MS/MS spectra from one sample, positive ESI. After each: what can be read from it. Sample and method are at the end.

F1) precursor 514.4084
Vs [above 50% of base peak]: 89.060	121.064 [C8H9O+]	133.086	371.242 [C20H35O6+ loss of C9H21N]
S [15-50%]: 85.101 [C6H13+]	119.049 [C8H7O+]	135.080 [C9H11O+]	147.080 [C10H11O+]	165.091 [C10H13O2+]	177.127 [C12H17O+]	221.153 [C14H21O2+]	315.179 [C16H27O6+ loss of C13H29N]
M [4-15%]: 107.049 [C7H7O+]	149.096 [C10H13O+]	163.111 [C11H15O+]	177.112	209.117 [C12H17O3+]	227.127 [C12H19O4+]	265.179 [C16H25O3+]	347.294	357.225 [C19H33O6+ loss of C10H23N]	497.381 [C29H53O6+ loss of NH3]
Annotation: Likely formula C29H52O6 ([M+NH4]+, ion C29H56NO6+). Class: Benzene and substituted derivatives. Retention 397 s.

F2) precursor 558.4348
Vs [above 50% of base peak]: 89.059	121.064 [C8H9O+]	133.086	221.153 [C14H21O2+]	415.268 [C22H39O7+ loss of C9H21N]
S [15-50%]: 85.101 [C6H13+]	119.049 [C8H7O+]	135.080 [C9H11O+]	147.080 [C10H11O+]	177.112	177.127 [C12H17O+]
M [4-15%]: 87.044 [C4H7O2+]	107.049 [C7H7O+]	149.096 [C10H13O+]	165.091 [C10H13O2+]	175.111 [C12H15O+]	209.116 [C12H17O3+]	265.179 [C16H25O3+]	347.294	359.205 [C18H31O7+ loss of C13H29N]	541.408 [C31H57O7+ loss of NH3]
Annotation: Likely formula C31H56O7 ([M+NH4]+, ion C31H60NO7+). Class: Benzene and substituted derivatives. Retention 398 s.

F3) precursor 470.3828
Vs [above 50% of base peak]: 89.060	121.064 [C8H9O+]	327.215 [C18H31O5+ loss of C9H21N]
S [15-50%]: 85.101 [C6H13+]	133.086	135.080 [C9H11O+]	165.091 [C10H13O2+]	221.153 [C14H21O2+]	271.153 [C14H23O5+ loss of C13H29N]
M [4-15%]: 119.049 [C8H7O+]	147.080 [C10H11O+]	149.096 [C10H13O+]	177.091 [C11H13O2+]	177.111	177.127 [C12H17O+]	183.101 [C10H15O3+]	209.117 [C12H17O3+]	265.179
Annotation: Likely formula C27H48O5 ([M+NH4]+, ion C27H52NO5+). Retention 399 s.

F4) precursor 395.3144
Vs [above 50% of base peak]: 321.241 [C20H33O3+ loss of C4H10O]
S [15-50%]: 93.070 [C7H9+]	99.080 [C6H11O+]	151.111 [C10H15O+]	161.132 [C12H17+]	179.142 [C12H19O+]	277.215 [C18H29O2+ loss of C6H14O2]
M [4-15%]: 79.054 [C6H7+]	81.070 [C6H9+]	91.054 [C7H7+]	95.085 [C7H11+]	105.070 [C8H9+]	107.085 [C8H11+]	119.085 [C9H11+]	121.101 [C9H13+]	133.101 [C10H13+]	135.116 [C10H15+]	147.116 [C11H15+]	149.132 [C11H17+]	163.111 [C11H15O+]	241.194	259.205
Annotation: Ion formula probably C24H43O4+. Retention 404 s.

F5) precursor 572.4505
Vs [above 50% of base peak]: 89.060	133.085	429.283 [C23H41O7+ loss of C9H21N]
S [15-50%]: 85.101 [C6H13+]	121.064 [C8H9O+]	135.080 [C9H11O+]	147.080 [C10H11O+]	149.096 [C10H13O+]	177.112	235.169 [C15H23O2+]	361.309
M [4-15%]: 87.044 [C4H7O2+]	119.049 [C8H7O+]	165.091 [C10H13O2+]	191.143 [C13H19O+]	209.117 [C12H17O3+]	279.194 [C17H27O3+]	359.205 [C18H31O7+]	555.424 [C32H59O7+ loss of NH3]
Annotation: Likely formula C32H58O7 ([M+NH4]+, ion C32H62NO7+). Retention 412 s.

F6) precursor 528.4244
Vs [above 50% of base peak]: 89.060	121.064 [C8H9O+]	133.086	385.257 [C21H37O6+ loss of C9H21N]
S [15-50%]: 85.101 [C6H13+]	135.080 [C9H11O+]	149.096 [C10H13O+]	165.090 [C10H13O2+]	235.169 [C15H23O2+]	315.179 [C16H27O6+]
M [4-15%]: 119.049 [C8H7O+]	147.080 [C10H11O+]	163.112 [C11H15O+]	177.112	191.142 [C13H19O+]	209.116 [C12H17O3+]	227.127 [C12H19O4+]	279.195 [C17H27O3+]	361.309	371.242 [C20H35O6+ loss of C10H23N]	511.398 [C30H55O6+ loss of NH3]
Annotation: Likely formula C30H54O6 ([M+NH4]+, ion C30H58NO6+). Class: Benzene and substituted derivatives. Retention 413 s.

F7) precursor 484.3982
Vs [above 50% of base peak]: 89.060	121.064 [C8H9O+]	341.231 [C19H33O5+ loss of C9H21N]
S [15-50%]: 85.101 [C6H13+]	133.086	135.080 [C9H11O+]	165.091 [C10H13O2+]	177.091 [C11H13O2+]	235.169 [C15H23O2+]	271.153 [C14H23O5+]
M [4-15%]: 93.070 [C7H9+]	119.049 [C8H7O+]	133.065 [C9H9O+]	147.080 [C10H11O+]	149.096 [C10H13O+]	177.112	183.101 [C10H15O3+]	191.142 [C13H19O+]	209.117 [C12H17O3+]	279.194	467.372 [C28H51O5+ loss of NH3]
Annotation: Likely formula C28H50O5 ([M+NH4]+, ion C28H54NO5+). Retention 413 s.

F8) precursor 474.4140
Vs [above 50% of base peak]: 139.111 [C9H15O+]	181.158 [C12H21O+]
S [15-50%]: 81.070 [C6H9+]	83.085 [C6H11+]	95.085 [C7H11+]	97.065 [C6H9O+]	109.101 [C8H13+]	111.116 [C8H15+]	115.075 [C6H11O2+]	121.101 [C9H13+]	123.117 [C9H15+]	141.127 [C9H17O+]	153.127 [C10H17O+]	155.143 [C10H19O+]	165.163 [C12H21+]	171.138 [C10H19O2+]	183.174 [C12H23O+]	227.200 [C14H27O2+]
M [4-15%]: 93.070 [C7H9+]	97.101 [C7H13+]	107.085 [C8H11+]	157.122 [C9H17O2+]
Annotation: Likely formula C27H52O5 ([M+NH4]+, ion C27H56NO5+). Retention 435 s.

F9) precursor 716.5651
Vs [above 50% of base peak]: 89.060	133.086
S [15-50%]: 85.101 [C6H13+]	121.064 [C8H9O+]	149.096 [C10H13O+]	177.112	291.231 [C19H31O2+]	573.399 [C31H57O9+ loss of C9H21N]
M [4-15%]: 87.044 [C4H7O2+]	135.080 [C9H11O+]	147.080 [C10H11O+]	163.112 [C11H15O+]	165.090 [C10H13O2+]	209.117 [C12H17O3+]	221.138	247.205 [C17H27O+]	273.220 [C19H29O+]	275.234	335.258 [C21H35O3+]	417.373	447.258 [C22H39O9+]	699.542
Annotation: Likely formula C40H74O9 ([M+NH4]+, ion C40H78NO9+). Retention 448 s.
Candidates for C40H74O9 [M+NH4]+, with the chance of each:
  CCCCCCCCCCCCCCCCCCc1ccc(OCCOCCOCCOCCOCCOCCOCCOCCO)cc1: 0.24
  CCCCCCCCCOCCOCCOCCOCCOCCOCCOCCOCCOc1ccc(CCCCCCCCC)cc1 (in silico): 0.05
  other: 0.71

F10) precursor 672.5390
Vs [above 50% of base peak]: 89.060	133.086
S [15-50%]: 85.101 [C6H13+]	121.064 [C8H9O+]	149.096 [C10H13O+]	165.091 [C10H13O2+]	177.112	291.230 [C19H31O2+]	403.232 [C20H35O8+]	529.372 [C29H53O8+ loss of C9H21N]
M [4-15%]: 87.044 [C4H7O2+]	131.070 [C6H11O3+]	135.080 [C9H11O+]	147.080 [C10H11O+]	163.111 [C11H15O+]	209.117 [C12H17O3+]	247.205 [C17H27O+]	335.257 [C21H35O3+]	417.372	655.513 [C38H71O8+ loss of NH3]
Annotation: The ion is C38H74NO8+. Retention 449 s.

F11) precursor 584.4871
Vs [above 50% of base peak]: 89.060	121.064 [C8H9O+]	133.086	315.179 [C16H27O6+]	441.320 [C25H45O6+ loss of C9H21N]
S [15-50%]: 85.101 [C6H13+]	165.091 [C10H13O2+]	209.117 [C12H17O3+]	291.231 [C19H31O2+]
M [4-15%]: 93.070 [C7H9+]	135.080 [C9H11O+]	147.080 [C10H11O+]	149.096 [C10H13O+]	163.111 [C11H15O+]	177.112	227.127 [C12H19O4+]	247.204 [C17H27O+]	335.256	567.460 [C34H63O6+ loss of NH3]
Annotation: Likely formula C34H62O6 ([M+NH4]+, ion C34H66NO6+). Retention 451 s.

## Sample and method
Source: Homo sapiens
Mass spectrometer: Q Exactive
Material: tooth powder
Method: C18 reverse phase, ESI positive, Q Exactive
Clinical group: no disease reported
Extract: methanol-water (1:1)
Study: phase2 1000 teeth
